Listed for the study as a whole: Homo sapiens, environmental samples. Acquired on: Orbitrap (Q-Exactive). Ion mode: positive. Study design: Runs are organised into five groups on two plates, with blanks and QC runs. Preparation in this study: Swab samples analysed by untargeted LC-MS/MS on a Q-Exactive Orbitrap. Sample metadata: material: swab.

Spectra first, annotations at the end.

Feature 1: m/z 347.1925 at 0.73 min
big peaks [over 50%]: 105.0661 [C3H9N2O2+] / 216.0980 [C8H14N3O4+] | mid-size peaks [15 to 50%]: 181.0606 [C8H9N2O3+] / 86.0969 [C5H12N+] / 199.0742 [C11H9N3O+•] | small peaks [up to 15%]: 283.1328 / 217.1039 / 132.1033 / 243.1374 / 84.0457 / 164.0362 / 330.1711 / 211.0779 / 188.1059
Feature 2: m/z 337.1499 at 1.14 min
big peaks [over 50%]: 120.0809 [C8H10N+] / 166.0862 [C9H12NO2+] / 223.1075 [C11H15N2O3+] | mid-size peaks [15 to 50%]: 181.0833 / 177.1024 [C10H13N2O+] / 115.0506 [C4H7N2O2+] / 172.0717 [C6H10N3O3+] | small peaks [up to 15%]: 279.1470 / 87.0567 / 127.0518 / 167.0922 / 224.1135 / 291.1494 / 192.0790
Feature 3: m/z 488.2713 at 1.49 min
big peaks [over 50%]: 147.0763 [C5H11N2O3+] / 260.1600 [C11H22N3O4+] / 229.1180 [C10H17N2O4+] | mid-size peaks [15 to 50%]: 86.0969 [C5H12N+] / 201.1230 [C9H17N2O3+] / 130.0499 [C5H8NO3+] | small peaks [up to 15%]: 261.1627 / 140.0698 [C7H10NO2+] / 342.2077 / 102.0565 / 243.1376 [C16H19O2+] / 230.1244 [C8H16N5O3+] / 84.0457 / 148.0812
Feature 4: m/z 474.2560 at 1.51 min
big peaks [over 50%]: 147.0762 [C5H11N2O3+] / 86.0969 [C5H12N+] / 260.1600 [C11H22N3O4+] | mid-size peaks [15 to 50%]: 130.0499 [C5H8NO3+] / 215.1028 [C9H15N2O4+] | small peaks [up to 15%]: 140.0683 / 187.1077 [C8H15N2O3+] / 84.0458 / 201.1230 [C9H17N2O3+] / 261.1634 / 169.0972 [C8H13N2O2+] / 474.2557 [C20H36N5O8+ precursor] / 148.0814 / 328.1927
Feature 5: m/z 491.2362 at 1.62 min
big peaks [over 50%]: 243.1335 [C11H19N2O4+] / 203.1024 [C8H15N2O4+] / 231.0974 [C9H15N2O5+] | mid-size peaks [15 to 50%]: 197.1284 [C10H17N2O2+] / 132.1019 [C6H14NO2+] / 140.0701 [C7H10NO2+] / 86.0969 [C5H12N+] / 360.1393 [C14H22N3O8+] / 84.0450 [C4H6NO+] / 185.0923 [C8H13N2O3+] / 261.1442 [C11H21N2O5+] / 168.0678 [C11H8N2+•] | small peaks [up to 15%]: 102.0555 [C4H8NO2+] / 244.1373
Feature 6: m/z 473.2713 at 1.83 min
big peaks [over 50%]: 243.1084 [C9H15N4O4+] / 132.0768 [C4H10N3O2+] | mid-size peaks [15 to 50%]: 226.0819 [C9H12N3O4+] / 342.1765 [C14H24N5O5+] / 87.0567 / 209.0553 [C9H9N2O4+] / 115.0504 [C4H7N2O2+] | small peaks [up to 15%]: 244.1133 / 86.0969 [C5H12N+] / 393.2081 [C14H29N6O7+ (C6H8 lost)] / 84.0450 [C4H6NO+] / 325.1559 / 279.1443 / 184.0742
Feature 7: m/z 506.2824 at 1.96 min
big peaks [over 50%]: 173.1284 [C8H17N2O2+] | mid-size peaks [15 to 50%]: 201.1232 [C9H17N2O3+] / 270.1446 [C12H20N3O4+] / 86.0969 [C5H12N+] / 288.1552 [C12H22N3O5+] | small peaks [up to 15%]: 383.2284 / 174.1321 / 202.1268 / 219.1338 [C9H19N2O4+] / 271.1482 / 306.1654 [C12H24N3O6+] / 128.1087 / 355.2339 / 173.1077
Feature 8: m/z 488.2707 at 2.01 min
big peaks [over 50%]: 86.0969 [C5H12N+] / 242.1496 [C11H20N3O3+] | mid-size peaks [15 to 50%]: 131.1179 [C6H15N2O+] / 225.1233 [C11H17N2O3+] | small peaks [up to 15%]: 243.1531 / 247.1287 [C10H19N2O5+] / 208.0966 [C11H14NO3+] / 197.1282 [C10H17N2O2+] / 209.0840 / 355.2335 / 87.1002 / 214.1554 [C10H20N3O2+] / 127.0407 / 134.0463
Feature 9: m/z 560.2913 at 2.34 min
big peaks [over 50%]: 201.1231 [C9H17N2O3+] / 229.1180 [C10H17N2O4+] | mid-size peaks [15 to 50%]: 358.1603 [C15H24N3O7+] / 86.0969 [C5H12N+] | small peaks [up to 15%]: 102.0553 [C4H8NO2+] / 181.0519 [C12H7NO+•] / 89.0602 [C4H9O2+] / 197.1284 [C10H17N2O2+] / 202.1266 / 359.1630 / 203.1400 [C9H19N2O3+] / 215.1422 [C15H19O+] / 230.1213 / 182.0529
Feature 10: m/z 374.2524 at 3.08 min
big peaks [over 50%]: 211.1326 [C12H19O3+] / 293.2159 / 99.0444 [C5H7O2+] / 275.2047 / 155.1068 [C9H15O2+] / 123.0805 [C8H11O+] / 125.0962 [C8H13O+] / 107.0857 [C8H11+] / 311.2265 / 293.1791 | mid-size peaks [15 to 50%]: 153.0929 / 211.1721 / 189.1270 [C13H17O+] / 242.1748 [C13H24NO3+]
Feature 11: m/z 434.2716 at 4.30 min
big peaks [over 50%]: 227.1273 [C12H19O4+] / 399.2372 [C21H35O7+ (H2O + NH3 lost)] / 229.1429 [C12H21O4+] / 245.1380 [C12H21O5+] / 189.1120 [C9H17O4+] | mid-size peaks [15 to 50%]: 125.0961 [C8H13O+] / 109.1026 / 173.1171 [C9H17O3+] / 97.1015 [C7H13+] / 365.2775 / 366.2795 / 400.2407 / 228.1310 | small peaks [up to 15%]: 107.0858 [C8H11+]
Feature 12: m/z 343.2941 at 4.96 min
big peaks [over 50%]: 240.2318 [C15H30NO+] | mid-size peaks [15 to 50%]: 241.2353 | small peaks [up to 15%]: 95.0859 [C7H11+] / 125.0961 / 109.1015 [C8H13+] / 81.0704 [C6H9+] / 127.1118 / 97.1016 / 107.0858 / 83.0860 [C6H11+] / 121.1013 / 93.0703 / 183.1742 [C12H23O+] / 79.0547
Feature 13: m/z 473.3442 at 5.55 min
big peaks [over 50%]: 473.3443 [C24H50NaO7+ precursor] | mid-size peaks [15 to 50%]: 377.3255 [C21H45O5+ (C3H5NaO2 lost)] / 89.0601 | small peaks [up to 15%]: 195.1225 [C8H19O5+] / 133.0859 / 378.3289 / 85.1016 [C6H13+] / 177.1120 / 151.0964 [C6H15O4+] / 107.0706 [C4H11O3+] / 271.2625 / 107.0857 / 83.0861 / 97.1013
Feature 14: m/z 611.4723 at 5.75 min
big peaks [over 50%]: 89.0602 [C4H9O2+] / 133.0859 | mid-size peaks [15 to 50%]: 85.1017 [C6H13+] | small peaks [up to 15%]: 177.1119 [C8H17O4+] / 87.0445 [C4H7O2+] / 117.0911 [C6H13O2+] / 90.0635 / 97.1016 [C7H13+] / 83.0860 / 134.0893 / 285.2785 / 111.1170 / 567.4452 / 371.2266
Feature 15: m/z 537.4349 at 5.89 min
big peaks [over 50%]: 89.0601 / 133.0858 | mid-size peaks [15 to 50%]: 85.1017 [C6H13+] / 177.1118 | small peaks [up to 15%]: 493.4089 [C27H57O7+ (C2H4O lost)] / 87.0445 [C4H7O2+] / 283.1747 [C12H27O7+] / 90.0634 / 97.1015 [C7H13+] / 134.0891 / 117.0912 / 83.0860 / 299.2937 / 111.1169
Feature 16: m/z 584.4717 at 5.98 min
big peaks [over 50%]: 89.0602 [C4H9O2+] / 133.0859 | mid-size peaks [15 to 50%]: 177.1119 [C8H17O4+] / 85.1017 [C6H13+] | small peaks [up to 15%]: 371.2274 [C16H35O9+] / 567.4459 [C30H63O9+ (NH3 lost)] / 117.0912 [C6H13O2+] / 87.0445 [C4H7O2+] / 90.0635 / 134.0892 / 285.2782 [C18H37O2+] / 83.0860 [C6H11+] / 447.3458 / 97.1015 [C7H13+]
Feature 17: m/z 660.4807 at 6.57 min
big peaks [over 50%]: 89.0602 [C4H9O2+] / 85.1016 [C6H13+] / 643.4537 [C32H68O10P+ (NH3 lost)] / 133.0858 / 124.9999 [C2H6O4P+] | mid-size peaks [15 to 50%]: 644.4579 / 117.0912 [C6H13O2+] / 85.0765 / 503.2978 [C22H48O10P+] / 169.0258 [C4H10O5P+] / 87.0444 [C4H7O2+] / 101.0723 / 177.1119 [C8H17O4+] / 83.0869
Feature 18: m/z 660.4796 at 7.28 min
big peaks [over 50%]: 85.1017 [C6H13+] / 643.4535 [C32H68O10P+ (NH3 lost)] / 89.0601 [C4H9O2+] / 117.0926 | mid-size peaks [15 to 50%]: 644.4564 / 124.9999 [C2H6O4P+] / 133.0858 / 115.0755 [C6H11O2+] / 169.0283 / 87.0446 [C4H7O2+] / 283.2643 [C18H35O2+] / 175.1350 [C12H17N+•] / 233.1782 [C15H23NO+•] / 503.3073
Feature 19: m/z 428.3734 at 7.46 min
big peaks [over 50%]: 309.2783 [C20H37O2+] | mid-size peaks [15 to 50%]: 428.3735 [C25H50NO4+ precursor] / 310.2817 | small peaks [up to 15%]: 311.2932 [C20H39O2+] / 83.0860 [C6H11+] / 95.0859 [C7H11+] / 81.0704 [C6H9+] / 99.0443 [C5H7O2+] / 97.1016 / 121.1013 / 109.1014 / 135.1170 / 93.0704 / 97.0652

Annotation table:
1 (347.1925): Likely formula C14H26N4O6 ([M+H]+, ion C14H27N4O6+). Likely class: Carboxylic acids and derivatives.
2 (337.1499): Likely formula C15H20N4O5 ([M+H]+, ion C15H21N4O5+). Likely class: Polypeptides.
Chance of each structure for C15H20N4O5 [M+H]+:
  NCC(=O)NCC(=O)NCC(=O)NC(Cc1ccccc1)C(=O)O (in silico): 0.20
  other: 0.80
3 (488.2713): Likely formula C21H37N5O8 ([M+H]+, ion C21H38N5O8+). Likely class: Polypeptides.
4 (474.2560): Likely formula C20H35N5O8 ([M+H]+, ion C20H36N5O8+).
5 (491.2362): Likely formula C20H34N4O10 ([M+H]+, ion C20H35N4O10+). Likely class: Polypeptides.
Chance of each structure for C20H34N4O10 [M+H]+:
  CC(C)CC(NC(=O)C(CCC(=O)O)NC(=O)C(CCC(=O)O)NC(=O)C(N)C(C)O)C(=O)O (in silico): 0.09
  CCC(C)C(NC(=O)C(CCC(=O)O)NC(=O)C(CCC(=O)O)NC(=O)C(N)C(C)O)C(=O)O (in silico): 0.03
  other: 0.88
6 (473.2713): Likely formula C20H36N6O7 ([M+H]+, ion C20H37N6O7+).
7 (506.2824): Likely formula C21H39N5O9 ([M+H]+, ion C21H40N5O9+).
8 (488.2707): Likely formula C21H37N5O8 ([M+H]+, ion C21H38N5O8+).
9 (560.2913): Likely formula C24H41N5O10 ([M+H]+, ion C24H42N5O10+).
10 (374.2524): Composition C19H36NO6+; not identified further.
11 (434.2716): Composition C21H40NO8+; not identified further.
12 (343.2941): Tentative: Lauramidopropyl betaine (C19H38N2O3, [M+H]+), CCCCCCCCCCCC(=O)NCCC[N+](C)(C)CC(=O)[O-], or a close isomer. The spectrum does not place double bonds or branches. Class: Organic acids and derivatives > Carboxylic acids and derivatives.
13 (473.3442): Likely formula C24H50O7 ([M+Na]+, ion C24H50NaO7+). Likely class: Organooxygen compounds. Another ion of the same compound would help confirm this.
14 (611.4723): Composition C32H67O10+; not identified further. Likely class: Organooxygen compounds.
15 (537.4349): Likely formula C29H60O8 ([M+H]+, ion C29H61O8+). Likely class: Organooxygen compounds.
Chance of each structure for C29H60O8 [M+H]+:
  CCCCCCCCCCCCCCCOCCOCCOCCOCCOCCOCCOCCO: 0.37
  CC(C)CCCC(C)CCCC(C)CCOCCOCCOCCOCCOCCOCCOCCO: 0.03
  other: 0.60
16 (584.4717): Level 3: related to the [M+NH4]+ ion of Polidocanol, CCCCCCCCCCCCOCCOCCOCCOCCOCCOCCOCCOCCOCCO, with -O (-15.9949 Da). So [M+NH4]+ of C30H62O9. Likely change: one oxygen fewer (a deoxy form). The scaffold is a hypothesis.
17 (660.4807): Likely formula C32H67O10P ([M+NH4]+, ion C32H71NO10P+).
Chance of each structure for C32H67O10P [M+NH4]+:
  bis[2-[2-(2-decoxyethoxy)ethoxy]ethyl] hydrogen phosphate, CCCCCCCCCCOCCOCCOCCOP(=O)(O)OCCOCCOCCOCCCCCCCCCC: 0.38
  other: 0.62
18 (660.4796): Composition C32H71NO10P+; not identified further.
19 (428.3734): Composition C25H50NO4+; not identified further.
